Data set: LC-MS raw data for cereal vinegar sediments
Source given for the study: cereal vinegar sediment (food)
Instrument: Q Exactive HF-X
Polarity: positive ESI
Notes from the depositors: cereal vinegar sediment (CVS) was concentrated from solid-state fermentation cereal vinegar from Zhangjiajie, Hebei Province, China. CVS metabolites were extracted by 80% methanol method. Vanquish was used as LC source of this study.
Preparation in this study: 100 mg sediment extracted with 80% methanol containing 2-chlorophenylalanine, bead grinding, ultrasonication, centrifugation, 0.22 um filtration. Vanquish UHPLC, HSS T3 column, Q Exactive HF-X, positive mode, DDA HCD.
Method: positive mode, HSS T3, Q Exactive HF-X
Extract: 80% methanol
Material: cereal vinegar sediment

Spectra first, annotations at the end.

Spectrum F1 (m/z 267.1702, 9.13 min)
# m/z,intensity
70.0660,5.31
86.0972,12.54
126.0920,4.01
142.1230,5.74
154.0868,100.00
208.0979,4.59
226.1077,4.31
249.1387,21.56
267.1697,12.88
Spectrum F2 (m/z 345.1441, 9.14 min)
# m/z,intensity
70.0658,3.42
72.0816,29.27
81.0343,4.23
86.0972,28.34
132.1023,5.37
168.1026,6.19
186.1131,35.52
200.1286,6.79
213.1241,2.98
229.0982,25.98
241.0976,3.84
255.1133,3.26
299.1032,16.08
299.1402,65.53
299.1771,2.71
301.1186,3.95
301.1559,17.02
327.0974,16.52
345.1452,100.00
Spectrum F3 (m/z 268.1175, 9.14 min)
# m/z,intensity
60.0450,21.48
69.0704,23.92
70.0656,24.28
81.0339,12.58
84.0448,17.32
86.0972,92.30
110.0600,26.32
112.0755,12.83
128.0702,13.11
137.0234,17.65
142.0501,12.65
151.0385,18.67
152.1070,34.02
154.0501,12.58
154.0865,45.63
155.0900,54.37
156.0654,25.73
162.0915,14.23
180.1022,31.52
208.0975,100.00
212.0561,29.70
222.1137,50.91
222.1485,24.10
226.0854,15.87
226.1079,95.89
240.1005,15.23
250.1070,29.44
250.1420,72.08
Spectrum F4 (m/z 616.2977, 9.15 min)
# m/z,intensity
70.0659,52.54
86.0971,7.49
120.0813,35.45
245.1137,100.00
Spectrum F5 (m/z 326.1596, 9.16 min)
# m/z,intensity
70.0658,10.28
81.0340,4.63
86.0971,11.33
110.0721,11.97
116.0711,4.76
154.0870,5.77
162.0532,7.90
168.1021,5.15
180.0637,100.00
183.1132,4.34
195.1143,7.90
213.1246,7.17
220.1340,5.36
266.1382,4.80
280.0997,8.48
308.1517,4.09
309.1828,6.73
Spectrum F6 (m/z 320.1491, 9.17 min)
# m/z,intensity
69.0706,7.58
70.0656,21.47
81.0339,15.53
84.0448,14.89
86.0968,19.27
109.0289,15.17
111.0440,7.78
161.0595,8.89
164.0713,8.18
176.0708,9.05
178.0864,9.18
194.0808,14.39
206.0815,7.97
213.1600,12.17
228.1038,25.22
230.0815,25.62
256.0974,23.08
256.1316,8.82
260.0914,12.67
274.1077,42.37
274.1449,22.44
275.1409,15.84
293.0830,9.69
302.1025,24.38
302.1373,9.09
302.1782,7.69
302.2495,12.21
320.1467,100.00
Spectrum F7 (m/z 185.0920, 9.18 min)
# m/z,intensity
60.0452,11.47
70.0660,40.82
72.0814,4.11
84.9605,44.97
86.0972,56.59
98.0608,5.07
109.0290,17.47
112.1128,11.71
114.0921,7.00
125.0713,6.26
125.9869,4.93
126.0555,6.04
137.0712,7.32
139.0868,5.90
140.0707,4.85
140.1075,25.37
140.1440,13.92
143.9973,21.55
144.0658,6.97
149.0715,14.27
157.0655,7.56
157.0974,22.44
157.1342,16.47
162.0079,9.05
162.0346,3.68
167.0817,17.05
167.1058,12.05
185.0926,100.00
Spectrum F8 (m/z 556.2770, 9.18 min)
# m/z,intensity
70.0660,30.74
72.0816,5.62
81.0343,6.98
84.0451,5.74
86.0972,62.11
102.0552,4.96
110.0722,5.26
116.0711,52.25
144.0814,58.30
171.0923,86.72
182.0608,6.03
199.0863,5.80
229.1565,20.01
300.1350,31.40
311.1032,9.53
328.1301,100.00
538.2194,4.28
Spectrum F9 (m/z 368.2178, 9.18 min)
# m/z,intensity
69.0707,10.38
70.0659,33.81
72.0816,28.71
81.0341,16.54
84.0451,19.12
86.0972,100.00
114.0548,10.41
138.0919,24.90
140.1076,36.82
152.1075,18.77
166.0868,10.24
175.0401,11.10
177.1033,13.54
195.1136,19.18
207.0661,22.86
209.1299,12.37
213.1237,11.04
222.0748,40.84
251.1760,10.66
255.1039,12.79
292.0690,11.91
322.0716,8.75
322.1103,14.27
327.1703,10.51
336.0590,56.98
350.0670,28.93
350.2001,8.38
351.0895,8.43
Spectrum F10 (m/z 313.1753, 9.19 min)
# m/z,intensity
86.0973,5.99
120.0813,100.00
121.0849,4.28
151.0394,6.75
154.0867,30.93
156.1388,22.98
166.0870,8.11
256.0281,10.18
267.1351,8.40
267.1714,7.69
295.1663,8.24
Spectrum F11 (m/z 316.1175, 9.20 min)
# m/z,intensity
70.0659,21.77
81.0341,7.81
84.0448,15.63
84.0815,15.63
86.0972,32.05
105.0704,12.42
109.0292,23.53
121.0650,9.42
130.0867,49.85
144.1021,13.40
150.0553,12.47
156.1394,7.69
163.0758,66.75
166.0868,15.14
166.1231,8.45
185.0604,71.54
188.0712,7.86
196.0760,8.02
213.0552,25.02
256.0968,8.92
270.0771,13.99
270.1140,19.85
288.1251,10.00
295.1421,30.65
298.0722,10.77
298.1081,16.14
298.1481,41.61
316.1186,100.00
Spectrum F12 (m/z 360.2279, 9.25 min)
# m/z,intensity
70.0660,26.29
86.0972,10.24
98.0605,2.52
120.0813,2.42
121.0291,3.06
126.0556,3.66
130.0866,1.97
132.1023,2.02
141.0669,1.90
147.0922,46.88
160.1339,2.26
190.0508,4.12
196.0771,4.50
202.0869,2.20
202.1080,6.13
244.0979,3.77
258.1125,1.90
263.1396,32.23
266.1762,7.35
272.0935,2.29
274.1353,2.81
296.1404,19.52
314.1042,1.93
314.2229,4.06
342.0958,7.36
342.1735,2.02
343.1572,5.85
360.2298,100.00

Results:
F1 (267.1702): Composition C14H23N2O3+; not identified further.
Peak assignments: 267.1697 precursor; 208.0979 C11H14NO3+ loss of C3H9N; 154.0868 C8H12NO2+; 142.1230 C8H16NO+; 126.0920 C7H12NO+; 86.0972 C5H12N+; 70.0660 C4H8N+
F2 (345.1441): Likely formula C18H20N2O5 ([M+H]+, ion C18H21N2O5+).
Peak assignments: 345.1452 precursor; 301.1559 C17H21N2O3+ loss of CO2; 299.1402 C17H19N2O3+ loss of CH2O2; 299.1032 C16H15N2O4+ loss of C2H6O; 255.1133 C15H15N2O2+ loss of C3H6O3; 241.0976 C14H13N2O2+; 229.0982 C13H13N2O2+; 213.1241 C10H17N2O3+; 186.1131 C9H16NO3+; 168.1026 C9H14NO2+; 132.1023 C6H14NO2+; 86.0972 C5H12N+; 81.0343 C5H5O+; 72.0816 C4H10N+; 70.0658 C4H8N+
F3 (268.1175): Likely formula C13H17NO5 ([M+H]+, ion C13H18NO5+).
Peak assignments: 240.1005 C12H16O5+•; 226.1079 C11H16NO4+ loss of C2H2O; 226.0854 C11H14O5+•; 222.1137 C12H16NO3+ loss of CH2O2; 212.0561 C9H10NO5+ loss of C4H8; 208.0975 C11H14NO3+ loss of C2H4O2; 180.1022 C10H14NO2+ loss of C3H4O3; 162.0915 C10H12NO+; 156.0654 C7H10NO3+; 154.0865 C8H12NO2+; 154.0501 C7H8NO3+; 152.1070 C9H14NO+; 142.0501 C6H8NO3+; 137.0234 C7H5O3+; 128.0702 C6H10NO2+; 112.0755 C6H10NO+; 110.0600 C6H8NO+; 86.0972 C5H12N+; 84.0448 C4H6NO+; 81.0339 C5H5O+; 70.0656 C4H8N+; 69.0704 C5H9+; 60.0450 C2H6NO+
F4 (616.2977): Composition C30H42N5O9+; not identified further. Class: Polypeptides.
Peak assignments: 245.1137 C10H17N2O5+; 120.0813 C8H10N+; 86.0971 C5H12N+; 70.0659 C4H8N+
F5 (326.1596): Composition C16H24NO6+; not identified further.
Peak assignments: 308.1517 C16H22NO5+ loss of H2O; 220.1340 C13H18NO2+; 168.1021 C9H14NO2+; 154.0870 C8H12NO2+; 116.0711 C5H10NO2+; 86.0971 C5H12N+; 81.0340 C5H5O+; 70.0658 C4H8N+
F6 (320.1491): Composition C17H22NO5+; not identified further.
Peak assignments: 274.1449 C16H20NO3+ loss of CH2O2; 274.1077 C15H16NO4+ loss of C2H6O; 256.1316 C13H20O5+•; 256.0974 C15H14NO3+ loss of C2H8O2; 230.0815 C13H12NO3+ loss of C4H10O2; 228.1038 C14H14NO2+ loss of C3H8O3; 206.0815 C11H12NO3+; 178.0864 C10H12NO2+; 176.0708 C10H10NO2+; 164.0713 C9H10NO2+; 161.0595 C10H9O2+; 111.0440 C6H7O2+; 109.0289 C6H5O2+; 86.0968 C5H12N+; 84.0448 C4H6NO+; 81.0339 C5H5O+; 70.0656 C4H8N+; 69.0706 C5H9+
F7 (185.0920): Composition C8H13N2O3+; not identified further.
Peak assignments: 185.0926 precursor; 167.0817 C8H11N2O2+ loss of H2O; 157.0974 C7H13N2O2+ loss of CO; 149.0715 C8H9N2O+ loss of 2 H2O; 144.0658 C6H10NO3+ loss of C2H3N; 140.0707 C7H10NO2+ loss of CH3NO; 139.0868 C7H11N2O+ loss of CH2O2; 137.0712 C7H9N2O+ loss of CH4O2; 126.0555 C6H8NO2+ loss of C2H5NO; 125.0713 C6H9N2O+ loss of C2H4O2; 114.0921 C6H12NO+ loss of C2HNO2; 109.0290 C6H5O2+ loss of C2H8N2O; 98.0608 C5H8NO+ loss of C3H5NO2; 86.0972 C5H12N+ loss of C3HNO3; 72.0814 C4H10N+; 70.0660 C4H8N+; 60.0452 C2H6NO+
F8 (556.2770): Likely formula C28H37N5O7 ([M+H]+, ion C28H38N5O7+).
Peak assignments: 328.1301 C17H18N3O4+; 311.1032 C17H15N2O4+; 300.1350 C16H18N3O3+; 229.1565 C11H21N2O3+; 182.0608 C12H8NO+; 171.0923 C11H11N2+; 144.0814 C10H10N+; 116.0711 C5H10NO2+; 110.0722 C5H8N3+; 102.0552 C4H8NO2+; 86.0972 C5H12N+; 84.0451 C4H6NO+; 81.0343 C5H5O+; 72.0816 C4H10N+; 70.0660 C4H8N+
F9 (368.2178): Composition C18H30N3O5+; not identified further.
Peak assignments: 251.1760 C14H23N2O2+; 213.1237 C10H17N2O3+; 209.1299 C11H17N2O2+; 207.0661 C11H11O4+; 195.1136 C10H15N2O2+; 177.1033 C10H13N2O+; 175.0401 C10H7O3+; 166.0868 C9H12NO2+; 152.1075 C9H14NO+; 140.1076 C8H14NO+; 138.0919 C8H12NO+; 114.0548 C5H8NO2+; 86.0972 C5H12N+; 84.0451 C4H6NO+; 81.0341 C5H5O+; 72.0816 C4H10N+; 70.0659 C4H8N+; 69.0707 C5H9+
F10 (313.1753): Likely formula C15H24N2O5 ([M+H]+, ion C15H25N2O5+).
Peak assignments: 295.1663 C15H23N2O4+ loss of H2O; 267.1714 C14H23N2O3+ loss of CH2O2; 267.1351 C13H19N2O4+ loss of C2H6O; 166.0870 C9H12NO2+; 156.1388 C9H18NO+; 154.0867 C8H12NO2+; 151.0394 C8H7O3+; 120.0813 C8H10N+; 86.0973 C5H12N+
F11 (316.1175): Ion formula probably C17H18NO5+.
Peak assignments: 316.1186 precursor; 298.1081 C17H16NO4+ loss of H2O; 288.1251 C16H18NO4+ loss of CO; 270.1140 C16H16NO3+ loss of CH2O2; 270.0771 C15H12NO4+ loss of C2H6O; 213.0552 C13H9O3+; 196.0760 C13H10NO+; 188.0712 C11H10NO2+; 185.0604 C12H9O2+; 166.0868 C9H12NO2+; 163.0758 C10H11O2+; 150.0553 C8H8NO2+; 130.0867 C6H12NO2+; 121.0650 C8H9O+; 109.0292 C6H5O2+; 105.0704 C8H9+; 86.0972 C5H12N+; 84.0815 C5H10N+; 84.0448 C4H6NO+; 81.0341 C5H5O+; 70.0659 C4H8N+
F12 (360.2279): Composition C20H30N3O3+; not identified further. This ion alone may not settle the call.
Peak assignments: 360.2298 precursor; 266.1762 C15H24NO3+ loss of C5H6N2; 263.1396 C14H19N2O3+ loss of C6H11N; 244.0979 C14H14NO3+; 202.0869 C12H12NO2+; 196.0771 C13H10NO+; 190.0508 C10H8NO3+; 160.1339 C8H18NO2+; 147.0922 C9H11N2+; 141.0669 C6H9N2O2+; 132.1023 C6H14NO2+; 130.0866 C6H12NO2+; 126.0556 C6H8NO2+; 121.0291 C7H5O2+; 120.0813 C8H10N+; 98.0605 C5H8NO+; 86.0972 C5H12N+; 70.0660 C4H8N+
